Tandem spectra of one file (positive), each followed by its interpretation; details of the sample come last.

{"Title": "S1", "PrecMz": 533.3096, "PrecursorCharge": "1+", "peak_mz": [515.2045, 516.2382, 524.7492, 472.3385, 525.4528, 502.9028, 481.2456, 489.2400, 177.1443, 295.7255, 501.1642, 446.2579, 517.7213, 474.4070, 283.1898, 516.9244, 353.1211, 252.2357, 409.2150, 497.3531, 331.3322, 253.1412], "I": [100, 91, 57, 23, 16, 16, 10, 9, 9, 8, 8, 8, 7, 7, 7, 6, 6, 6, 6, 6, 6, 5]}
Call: Not annotated. Retention time: 135 s.

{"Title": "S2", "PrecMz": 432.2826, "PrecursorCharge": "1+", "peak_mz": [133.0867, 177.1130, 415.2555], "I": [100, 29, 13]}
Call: Assigned ions: 415.2555 C18H39O10+, 177.1130 C8H17O4+, 133.0867 C6H13O3+. Best structure, with high confidence: Nonaethylene glycol, OCCOCCOCCOCCOCCOCCOCCOCCOCCO (C18H38O10, [M+NH4]+). Class: Organooxygen compounds. Retention time: 136 s.
Ranked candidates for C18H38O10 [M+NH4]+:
  Nonaethylene glycol, OCCOCCOCCOCCOCCOCCOCCOCCOCCO 0.91
  none of these 0.09

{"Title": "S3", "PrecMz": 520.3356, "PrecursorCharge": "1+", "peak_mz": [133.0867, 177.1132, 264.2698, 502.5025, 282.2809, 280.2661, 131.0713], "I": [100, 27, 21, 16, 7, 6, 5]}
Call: Peaks explained: 282.2809 C18H36NO+, 264.2698 C18H34N+, 177.1132 C8H17O4+, 133.0867 C6H13O3+. Ion formula C22H50NO12+; adduct and structure open. Class: Organooxygen compounds. Retention time: 137 s.

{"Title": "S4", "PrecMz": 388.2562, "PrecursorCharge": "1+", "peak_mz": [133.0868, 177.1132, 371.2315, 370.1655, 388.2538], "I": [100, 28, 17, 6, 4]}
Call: Fragment formulas: 177.1132 C8H17O4+, 133.0868 C6H13O3+. Best structure, with high confidence: Octaethylene glycol, OCCOCCOCCOCCOCCOCCOCCOCCO (C16H34O9, [M+NH4]+). Class: Organooxygen compounds. Retention time: 138 s.
Ranked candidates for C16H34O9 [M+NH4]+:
  Octaethylene glycol, OCCOCCOCCOCCOCCOCCOCCOCCO 0.90
  none of these 0.10

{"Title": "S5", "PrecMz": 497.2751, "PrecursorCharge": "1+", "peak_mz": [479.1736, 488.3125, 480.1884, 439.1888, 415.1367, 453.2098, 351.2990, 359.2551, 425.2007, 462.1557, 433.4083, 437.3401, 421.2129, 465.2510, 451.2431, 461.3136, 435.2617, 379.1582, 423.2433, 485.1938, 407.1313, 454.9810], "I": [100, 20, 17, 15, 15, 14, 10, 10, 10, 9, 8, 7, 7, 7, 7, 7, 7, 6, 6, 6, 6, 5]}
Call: No annotation. Retention time: 149 s.

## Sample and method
Species: Homo sapiens
Instrument: LTQ Orbitrap Velos
Study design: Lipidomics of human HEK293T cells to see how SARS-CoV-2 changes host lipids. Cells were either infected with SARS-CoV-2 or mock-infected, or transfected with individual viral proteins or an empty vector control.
Material: cells
Strain: HEK293T
Treatment: viral protein NSP9 plasmid
Time: 48 h
Study: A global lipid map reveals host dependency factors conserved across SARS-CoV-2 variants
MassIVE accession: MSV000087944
